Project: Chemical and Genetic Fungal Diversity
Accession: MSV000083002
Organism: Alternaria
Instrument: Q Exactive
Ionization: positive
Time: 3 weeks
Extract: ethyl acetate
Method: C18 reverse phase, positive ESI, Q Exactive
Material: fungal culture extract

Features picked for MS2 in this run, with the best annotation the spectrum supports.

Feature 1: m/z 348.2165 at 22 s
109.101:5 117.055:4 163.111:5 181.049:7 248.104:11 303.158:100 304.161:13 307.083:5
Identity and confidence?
Ion formula C20H30NO4+; adduct and structure open. Estimated probability 0.96.
Fragment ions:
  109.101 C8H13+
  117.055 C5H9O3+
  163.111 C11H15O+
  181.049 C9H9O4+
  248.104 C14H16O4+•
  303.158 C18H23O4+ (C2H7N lost)

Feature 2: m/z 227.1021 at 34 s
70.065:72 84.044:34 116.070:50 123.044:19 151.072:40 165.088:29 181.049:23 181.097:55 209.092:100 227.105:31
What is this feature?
Likely formula C10H14N2O4 ([M+H]+, ion C10H15N2O4+). Likely class: Carboxylic acids and derivatives. Estimated probability 0.89.
Fragment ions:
  70.065 C4H8N+
  84.044 C4H6NO+
  116.070 C5H10NO2+
  123.044 C7H7O2+
  181.049 C9H9O4+ (CH6N2 lost)
  181.097 C9H13N2O2+ (CH2O2 lost)
  209.092 C10H13N2O3+ (H2O lost)
Chance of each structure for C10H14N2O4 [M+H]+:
  PyroGlu-Pro, O=C1CCC(C(=O)N2CCCC2C(=O)O)N1, p=0.10
  Cyclo(Pro-Glu), O=C(O)CCC1NC(=O)C2CCCN2C1=O, p=0.04
  other, p=0.86

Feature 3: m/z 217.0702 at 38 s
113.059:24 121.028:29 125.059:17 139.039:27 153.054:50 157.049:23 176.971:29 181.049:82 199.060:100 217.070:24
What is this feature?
Likely formula C9H12O6 ([M+H]+, ion C9H13O6+). Estimated probability 0.97.
Fragment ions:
  113.059 C6H9O2+
  121.028 C7H5O2+ (C2H8O4 lost)
  125.059 C7H9O2+ (C2H4O4 lost)
  139.039 C7H7O3+ (C2H6O3 lost)
  153.054 C8H9O3+ (CH2O2 + H2O lost)
  157.049 C7H9O4+ (C2H4O2 lost)
  181.049 C9H9O4+ (2 H2O lost)
  199.060 C9H11O5+ (H2O lost)
  217.070 C9H13O6+ precursor
Chance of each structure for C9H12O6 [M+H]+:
  COC1=CC(=O)OC2C(O)OCC(O)C12, p=0.20
  COC1=CC(=O)OC(C(O)CC(=O)O)C1 (in silico), p=0.03
  other, p=0.77

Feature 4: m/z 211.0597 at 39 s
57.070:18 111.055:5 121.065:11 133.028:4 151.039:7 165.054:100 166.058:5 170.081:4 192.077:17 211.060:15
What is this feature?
Ion formula C10H11O5+; adduct and structure open. Estimated probability 1.00.
Fragment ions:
  121.065 C8H9O+ (C2H2O4 lost)
  133.028 C8H5O2+ (C2H6O3 lost)
  151.039 C8H7O3+ (C2H4O2 lost)
  165.054 C9H9O3+ (CH2O2 lost)
  211.060 C10H11O5+ precursor

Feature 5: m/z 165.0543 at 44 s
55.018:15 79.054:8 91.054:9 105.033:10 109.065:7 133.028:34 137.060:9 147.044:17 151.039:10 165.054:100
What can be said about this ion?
Ion formula C9H9O3+; adduct and structure open. Estimated probability 1.00.
Fragment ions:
  55.018 C3H3O+
  79.054 C6H7+ (C3H2O3 lost)
  91.054 C7H7+ (C2H2O3 lost)
  105.033 C7H5O+ (C2H4O2 lost)
  109.065 C7H9O+ (C2O2 lost)
  133.028 C8H5O2+ (CH4O lost)
  137.060 C8H9O2+ (CO lost)
  147.044 C9H7O2+ (H2O lost)
  151.039 C8H7O3+ (CH2 lost)
  165.054 C9H9O3+ precursor

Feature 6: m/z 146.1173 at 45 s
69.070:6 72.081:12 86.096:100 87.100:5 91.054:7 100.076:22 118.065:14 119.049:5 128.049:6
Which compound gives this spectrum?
Ion formula C7H16NO2+; adduct and structure open. Likely class: Carboxylic acids and derivatives. Estimated probability 1.00.
Fragment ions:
  69.070 C5H9+ (C2H7NO2 lost)
  72.081 C4H10N+ (C3H6O2 lost)
  86.096 C5H12N+ (C2H4O2 lost)
  100.076 C5H10NO+ (C2H6O lost)

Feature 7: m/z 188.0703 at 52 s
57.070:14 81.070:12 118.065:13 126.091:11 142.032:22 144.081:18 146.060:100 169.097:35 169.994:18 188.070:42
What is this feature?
Ion formula C11H10NO2+; adduct and structure open. Estimated probability 0.99.
Fragment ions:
  118.065 C8H8N+ (C3H2O2 lost)
  144.081 C10H10N+ (CO2 lost)
  146.060 C9H8NO+ (C2H2O lost)
  188.070 C11H10NO2+ precursor

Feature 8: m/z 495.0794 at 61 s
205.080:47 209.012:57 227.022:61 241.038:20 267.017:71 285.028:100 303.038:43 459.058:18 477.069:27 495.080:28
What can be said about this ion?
The ion is best explained as C18H14F3N8O4S+.
Fragment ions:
  459.058 C18H10F3N8O2S+ (2 H2O lost)
  477.069 C18H12F3N8O3S+ (H2O lost)
  495.080 C18H14F3N8O4S+ precursor

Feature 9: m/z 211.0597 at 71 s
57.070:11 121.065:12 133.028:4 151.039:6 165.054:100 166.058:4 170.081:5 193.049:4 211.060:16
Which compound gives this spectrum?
Likely formula C10H10O5 ([M+H]+, ion C10H11O5+). Estimated probability 0.88.
Fragment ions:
  121.065 C8H9O+ (C2H2O4 lost)
  133.028 C8H5O2+ (C2H6O3 lost)
  151.039 C8H7O3+ (C2H4O2 lost)
  165.054 C9H9O3+ (CH2O2 lost)
  193.049 C10H9O4+ (H2O lost)
  211.060 C10H11O5+ precursor

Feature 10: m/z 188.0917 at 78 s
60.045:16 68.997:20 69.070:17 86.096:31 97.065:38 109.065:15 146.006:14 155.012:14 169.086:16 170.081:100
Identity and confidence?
Ion formula C8H14NO4+; adduct and structure open. Estimated probability 0.97.
Fragment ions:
  60.045 C2H6NO+
  68.997 C3HO2+
  69.070 C5H9+
  86.096 C5H12N+
  97.065 C6H9O+ (C2H5NO3 lost)
  109.065 C7H9O+ (CH5NO3 lost)
  170.081 C8H12NO3+ (H2O lost)

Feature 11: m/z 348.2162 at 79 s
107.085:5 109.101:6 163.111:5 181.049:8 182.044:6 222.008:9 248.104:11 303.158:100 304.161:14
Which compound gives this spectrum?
Ion formula C20H30NO4+; adduct and structure open. Estimated probability 0.96.
Fragment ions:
  107.085 C8H11+
  109.101 C8H13+
  163.111 C11H15O+
  181.049 C9H9O4+
  182.044 C8H8NO4+
  248.104 C14H16O4+•
  303.158 C18H23O4+ (C2H7N lost)

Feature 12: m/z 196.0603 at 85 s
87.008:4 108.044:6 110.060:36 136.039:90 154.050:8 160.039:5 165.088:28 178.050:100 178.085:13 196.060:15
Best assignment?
Level 3: related to the [M+H]+ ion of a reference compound, CC(CO)Nc1c(O)cccc1C(=O)O, with -CH4 (-16.0313 Da). That gives C9H9NO4 ([M+H]+). The link is tentative.
Fragment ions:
  108.044 C6H6NO+ (C3H4O3 lost)
  110.060 C6H8NO+ (C3H2O3 lost)
  136.039 C7H6NO2+ (C2H4O2 lost)
  154.050 C7H8NO3+ (C2H2O lost)
  160.039 C9H6NO2+ (2 H2O lost)
  178.050 C9H8NO3+ (H2O lost)
  196.060 C9H10NO4+ precursor

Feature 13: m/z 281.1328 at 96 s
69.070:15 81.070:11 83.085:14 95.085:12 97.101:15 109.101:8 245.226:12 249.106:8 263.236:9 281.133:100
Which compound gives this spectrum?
Likely formula C9H18N6O3 ([M+Na]+, ion C9H18N6NaO3+). Another ion of the same compound would help confirm this. Estimated probability 0.90.
Fragment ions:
  69.070 C5H9+
  249.106 C8H14N6NaO2+ (CH4O lost)
  281.133 C9H18N6NaO3+ precursor

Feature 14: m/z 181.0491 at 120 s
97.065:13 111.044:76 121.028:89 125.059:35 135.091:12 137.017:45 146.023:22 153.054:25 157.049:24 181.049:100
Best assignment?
Ion formula C9H9O4+; adduct and structure open. Estimated probability 1.00.
Fragment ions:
  97.065 C6H9O+ (C3O3 lost)
  111.044 C6H7O2+ (C3H2O2 lost)
  121.028 C7H5O2+ (C2H4O2 lost)
  125.059 C7H9O2+ (C2O2 lost)
  153.054 C8H9O3+ (CO lost)
  181.049 C9H9O4+ precursor

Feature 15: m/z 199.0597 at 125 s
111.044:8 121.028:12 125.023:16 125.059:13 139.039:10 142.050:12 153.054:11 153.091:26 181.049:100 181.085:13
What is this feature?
Ion formula C9H11O5+; adduct and structure open. Estimated probability 1.00.
Fragment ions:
  111.044 C6H7O2+ (C3H4O3 lost)
  121.028 C7H5O2+ (C2H6O3 lost)
  125.023 C6H5O3+ (C3H6O2 lost)
  125.059 C7H9O2+ (C2H2O3 lost)
  139.039 C7H7O3+ (C2H4O2 lost)
  153.054 C8H9O3+ (CH2O2 lost)
  181.049 C9H9O4+ (H2O lost)

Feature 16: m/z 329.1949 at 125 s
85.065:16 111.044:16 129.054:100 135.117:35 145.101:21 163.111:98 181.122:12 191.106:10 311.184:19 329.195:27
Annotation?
Ion formula C17H29O6+; adduct and structure open. Estimated probability 0.97.
Fragment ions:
  85.065 C5H9O+
  111.044 C6H7O2+
  129.054 C6H9O3+
  135.117 C10H15+
  145.101 C11H13+
  163.111 C11H15O+
  181.122 C11H17O2+
  311.184 C17H27O5+ (H2O lost)
  329.195 C17H29O6+ precursor

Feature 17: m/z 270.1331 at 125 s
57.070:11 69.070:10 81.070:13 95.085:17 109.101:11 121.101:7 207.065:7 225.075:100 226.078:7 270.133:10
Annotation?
Ion formula C13H20NO5+; adduct and structure open. Estimated probability 0.99.
Fragment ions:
  57.070 C4H9+
  69.070 C5H9+
  81.070 C6H9+
  95.085 C7H11+
  109.101 C8H13+
  121.101 C9H13+
  207.065 C11H11O4+ (C2H9NO lost)
  225.075 C11H13O5+ (C2H7N lost)
  270.133 C13H20NO5+ precursor

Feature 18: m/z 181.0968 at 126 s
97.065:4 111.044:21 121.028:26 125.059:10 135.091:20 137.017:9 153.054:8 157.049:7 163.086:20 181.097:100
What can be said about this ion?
Ion formula C9H13N2O2+; adduct and structure open. Estimated probability 1.00.
Fragment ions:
  97.065 C6H9O+ (C3H4N2O lost)
  111.044 C6H7O2+ (C3H6N2 lost)
  121.028 C7H5O2+ (C2H8N2 lost)
  125.059 C7H9O2+ (C2H4N2 lost)
  135.091 C8H11N2+ (CH2O2 lost)
  163.086 C9H11N2O+ (H2O lost)
  181.097 C9H13N2O2+ precursor

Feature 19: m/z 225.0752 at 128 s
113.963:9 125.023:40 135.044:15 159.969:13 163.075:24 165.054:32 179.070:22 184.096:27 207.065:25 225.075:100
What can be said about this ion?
Ion formula C11H13O5+; adduct and structure open. Estimated probability 1.00.
Fragment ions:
  125.023 C6H5O3+
  135.044 C8H7O2+ (C3H6O3 lost)
  163.075 C10H11O2+ (CH2O3 lost)
  165.054 C9H9O3+ (C2H4O2 lost)
  179.070 C10H11O3+ (CH2O2 lost)
  207.065 C11H11O4+ (H2O lost)
  225.075 C11H13O5+ precursor

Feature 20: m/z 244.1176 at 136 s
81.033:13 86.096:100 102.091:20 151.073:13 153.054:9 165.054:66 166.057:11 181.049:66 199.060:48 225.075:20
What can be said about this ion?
Ion formula C11H18NO5+; adduct and structure open. Estimated probability 0.99.
Fragment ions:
  81.033 C5H5O+
  153.054 C8H9O3+ (C3H9NO2 lost)
  165.054 C9H9O3+ (C2H9NO2 lost)
  181.049 C9H9O4+ (C2H9NO lost)
  199.060 C9H11O5+ (C2H7N lost)

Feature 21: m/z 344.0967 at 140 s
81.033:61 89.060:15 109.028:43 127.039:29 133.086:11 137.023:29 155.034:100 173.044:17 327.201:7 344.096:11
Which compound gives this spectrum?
Ion formula C14H18NO9+; adduct and structure open. Estimated probability 0.98.
Fragment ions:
  81.033 C5H5O+
  89.060 C4H9O2+
  109.028 C6H5O2+
  127.039 C6H7O3+
  133.086 C6H13O3+
  137.023 C7H5O3+
  155.034 C7H7O4+
  173.044 C7H9O5+
  344.096 C14H18NO9+ precursor

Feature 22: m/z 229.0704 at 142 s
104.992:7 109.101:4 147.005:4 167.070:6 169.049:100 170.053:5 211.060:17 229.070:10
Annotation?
Likely formula C10H12O6 ([M+H]+, ion C10H13O6+). Estimated probability 0.97.
Fragment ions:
  167.070 C9H11O3+ (CH2O3 lost)
  169.049 C8H9O4+ (C2H4O2 lost)
  211.060 C10H11O5+ (H2O lost)
  229.070 C10H13O6+ precursor

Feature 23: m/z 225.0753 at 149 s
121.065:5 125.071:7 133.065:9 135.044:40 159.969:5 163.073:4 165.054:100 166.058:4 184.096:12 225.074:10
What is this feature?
Likely formula C11H12O5 ([M+H]+, ion C11H13O5+). Estimated probability 0.91.
Fragment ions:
  121.065 C8H9O+
  133.065 C9H9O+ (C2H4O4 lost)
  135.044 C8H7O2+ (C3H6O3 lost)
  165.054 C9H9O3+ (C2H4O2 lost)
  225.074 C11H13O5+ precursor

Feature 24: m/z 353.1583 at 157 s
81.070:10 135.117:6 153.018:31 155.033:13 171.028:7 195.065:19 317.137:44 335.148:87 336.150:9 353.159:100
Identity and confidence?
Likely formula C18H24O7 ([M+H]+, ion C18H25O7+). Estimated probability 0.95.
Fragment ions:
  81.070 C6H9+
  135.117 C10H15+
  153.018 C7H5O4+
  155.033 C7H7O4+
  171.028 C7H7O5+
  195.065 C10H11O4+
  317.137 C18H21O5+ (2 H2O lost)
  335.148 C18H23O6+ (H2O lost)
  353.159 C18H25O7+ precursor

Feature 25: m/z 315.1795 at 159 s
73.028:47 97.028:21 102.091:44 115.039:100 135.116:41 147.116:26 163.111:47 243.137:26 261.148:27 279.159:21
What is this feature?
Ion formula C16H27O6+; adduct and structure open. Estimated probability 0.96.
Fragment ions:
  73.028 C3H5O2+
  97.028 C5H5O2+
  115.039 C5H7O3+
  135.116 C10H15+
  147.116 C11H15+
  163.111 C11H15O+
  243.137 C16H19O2+ (H8O4 lost)
  261.148 C16H21O3+ (3 H2O lost)
  279.159 C16H23O4+ (2 H2O lost)

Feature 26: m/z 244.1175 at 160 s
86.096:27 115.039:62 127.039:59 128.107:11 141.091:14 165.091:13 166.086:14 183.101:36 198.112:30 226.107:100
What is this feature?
Ion formula C11H18NO5+; adduct and structure open. Estimated probability 0.99.
Fragment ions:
  86.096 C5H12N+
  115.039 C5H7O3+
  127.039 C6H7O3+
  128.107 C7H14NO+
  141.091 C8H13O2+
  165.091 C10H13O2+ (CH5NO3 lost)
  166.086 C9H12NO2+ (C2H6O3 lost)
  183.101 C10H15O3+ (CH3NO2 lost)
  198.112 C10H16NO3+ (CH2O2 lost)
  226.107 C11H16NO4+ (H2O lost)

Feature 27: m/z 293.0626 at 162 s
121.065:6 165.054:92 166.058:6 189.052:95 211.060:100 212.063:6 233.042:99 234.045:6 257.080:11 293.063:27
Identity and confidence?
Likely formula C12H14O7 ([M+Na]+, ion C12H14NaO7+). Estimated probability 0.99.
Fragment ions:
  121.065 C8H9O+
  165.054 C9H9O3+
  189.052 C9H10NaO3+
  211.060 C10H11O5+ (C2H3NaO2 lost)
  233.042 C10H10NaO5+ (C2H4O2 lost)
  293.063 C12H14NaO7+ precursor

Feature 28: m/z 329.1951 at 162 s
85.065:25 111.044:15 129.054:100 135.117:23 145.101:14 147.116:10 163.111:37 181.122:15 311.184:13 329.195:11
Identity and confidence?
Ion formula C17H29O6+; adduct and structure open. Estimated probability 0.97.
Fragment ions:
  85.065 C5H9O+
  111.044 C6H7O2+
  129.054 C6H9O3+
  135.117 C10H15+
  145.101 C11H13+
  147.116 C11H15+
  163.111 C11H15O+
  181.122 C11H17O2+
  311.184 C17H27O5+ (H2O lost)
  329.195 C17H29O6+ precursor

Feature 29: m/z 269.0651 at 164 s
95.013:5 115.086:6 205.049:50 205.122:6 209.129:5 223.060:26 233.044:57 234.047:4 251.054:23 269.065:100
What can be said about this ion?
Likely formula C12H12O7 ([M+H]+, ion C12H13O7+). Estimated probability 0.81.
Fragment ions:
  95.013 C5H3O2+
  205.049 C11H9O4+ (CH2O2 + H2O lost)
  223.060 C11H11O5+ (CH2O2 lost)
  233.044 C12H9O5+ (2 H2O lost)
  251.054 C12H11O6+ (H2O lost)
  269.065 C12H13O7+ precursor

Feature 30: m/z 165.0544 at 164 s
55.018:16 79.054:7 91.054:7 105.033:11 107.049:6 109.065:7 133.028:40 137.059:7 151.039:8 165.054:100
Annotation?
Ion formula C9H9O3+; adduct and structure open. Estimated probability 1.00.
Fragment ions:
  55.018 C3H3O+
  79.054 C6H7+ (C3H2O3 lost)
  91.054 C7H7+ (C2H2O3 lost)
  105.033 C7H5O+ (C2H4O2 lost)
  107.049 C7H7O+ (C2H2O2 lost)
  109.065 C7H9O+ (C2O2 lost)
  133.028 C8H5O2+ (CH4O lost)
  137.059 C8H9O2+ (CO lost)
  151.039 C8H7O3+ (CH2 lost)
  165.054 C9H9O3+ precursor

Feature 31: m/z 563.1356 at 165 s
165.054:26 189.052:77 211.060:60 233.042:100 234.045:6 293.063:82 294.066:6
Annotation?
Ion formula C24H28NaO14+; adduct and structure open. Estimated probability 0.98.
Fragment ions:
  165.054 C9H9O3+
  189.052 C9H10NaO3+
  211.060 C10H11O5+
  233.042 C10H10NaO5+
  293.063 C12H14NaO7+

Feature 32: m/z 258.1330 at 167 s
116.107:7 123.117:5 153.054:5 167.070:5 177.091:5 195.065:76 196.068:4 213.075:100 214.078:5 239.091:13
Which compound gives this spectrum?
Likely formula C12H16O5 ([M+NH4]+, ion C12H20NO5+). Estimated probability 0.94.
Fragment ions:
  123.117 C9H15+
  153.054 C8H9O3+
  167.070 C9H11O3+ (C3H9NO2 lost)
  177.091 C11H13O2+ (CH7NO3 lost)
  195.065 C10H11O4+ (C2H9NO lost)
  213.075 C10H13O5+ (C2H7N lost)

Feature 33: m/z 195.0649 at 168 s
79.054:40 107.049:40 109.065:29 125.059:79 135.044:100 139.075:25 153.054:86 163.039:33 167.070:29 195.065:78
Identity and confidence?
Ion formula C10H11O4+; adduct and structure open. Estimated probability 1.00.
Fragment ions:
  79.054 C6H7+
  107.049 C7H7O+ (C3H4O3 lost)
  109.065 C7H9O+ (C3H2O3 lost)
  125.059 C7H9O2+ (C3H2O2 lost)
  135.044 C8H7O2+ (C2H4O2 lost)
  139.075 C8H11O2+ (C2O2 lost)
  153.054 C8H9O3+ (C2H2O lost)
  163.039 C9H7O3+ (CH4O lost)
  167.070 C9H11O3+ (CO lost)
  195.065 C10H11O4+ precursor

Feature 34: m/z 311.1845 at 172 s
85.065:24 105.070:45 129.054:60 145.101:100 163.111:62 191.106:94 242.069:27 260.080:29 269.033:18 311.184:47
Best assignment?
Ion formula C17H27O5+; adduct and structure open. Estimated probability 0.99.
Fragment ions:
  85.065 C5H9O+
  105.070 C8H9+
  129.054 C6H9O3+
  145.101 C11H13+
  163.111 C11H15O+
  191.106 C12H15O2+
  311.184 C17H27O5+ precursor

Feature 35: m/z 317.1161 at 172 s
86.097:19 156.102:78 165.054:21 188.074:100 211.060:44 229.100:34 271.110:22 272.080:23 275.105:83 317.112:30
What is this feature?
Likely formula C13H20N2O5S ([M+H]+, ion C13H21N2O5S+). Likely class: Carboxylic acids and derivatives. Estimated probability 0.92.
Fragment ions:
  156.102 C8H14NO2+
  165.054 C9H9O3+
  188.074 C8H14NO2S+
  211.060 C10H11O5+
  229.100 C10H17N2O2S+ (C3H4O3 lost)
  271.110 C12H19N2O3S+ (CH2O2 lost)
  275.105 C11H19N2O4S+ (C2H2O lost)

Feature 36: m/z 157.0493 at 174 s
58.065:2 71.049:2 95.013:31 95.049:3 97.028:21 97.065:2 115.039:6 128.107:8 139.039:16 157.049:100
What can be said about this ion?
Ion formula C7H9O4+; adduct and structure open. Estimated probability 1.00.
Fragment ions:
  71.049 C4H7O+ (C3H2O3 lost)
  95.013 C5H3O2+ (C2H6O2 lost)
  95.049 C6H7O+ (CH2O3 lost)
  97.028 C5H5O2+ (C2H4O2 lost)
  115.039 C5H7O3+ (C2H2O lost)
  139.039 C7H7O3+ (H2O lost)
  157.049 C7H9O4+ precursor

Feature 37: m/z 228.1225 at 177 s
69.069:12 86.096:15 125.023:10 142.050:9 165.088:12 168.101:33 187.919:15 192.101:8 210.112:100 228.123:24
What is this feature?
Likely formula C11H17NO4 ([M+H]+, ion C11H18NO4+). Estimated probability 0.80.
Fragment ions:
  69.069 C5H9+
  86.096 C5H12N+
  125.023 C6H5O3+
  142.050 C6H8NO3+ (C5H10O lost)
  168.101 C9H14NO2+ (C2H4O2 lost)
  192.101 C11H14NO2+ (2 H2O lost)
  210.112 C11H16NO3+ (H2O lost)
  228.123 C11H18NO4+ precursor

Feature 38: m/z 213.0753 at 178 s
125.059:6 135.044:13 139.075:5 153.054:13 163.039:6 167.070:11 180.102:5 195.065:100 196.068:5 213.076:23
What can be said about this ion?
Likely formula C10H12O5 ([M+H]+, ion C10H13O5+). Estimated probability 0.99.
Fragment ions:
  125.059 C7H9O2+ (C3H4O3 lost)
  135.044 C8H7O2+ (C2H6O3 lost)
  139.075 C8H11O2+ (C2H2O3 lost)
  153.054 C8H9O3+ (C2H4O2 lost)
  163.039 C9H7O3+ (CH6O2 lost)
  167.070 C9H11O3+ (CH2O2 lost)
  195.065 C10H11O4+ (H2O lost)
  213.076 C10H13O5+ precursor
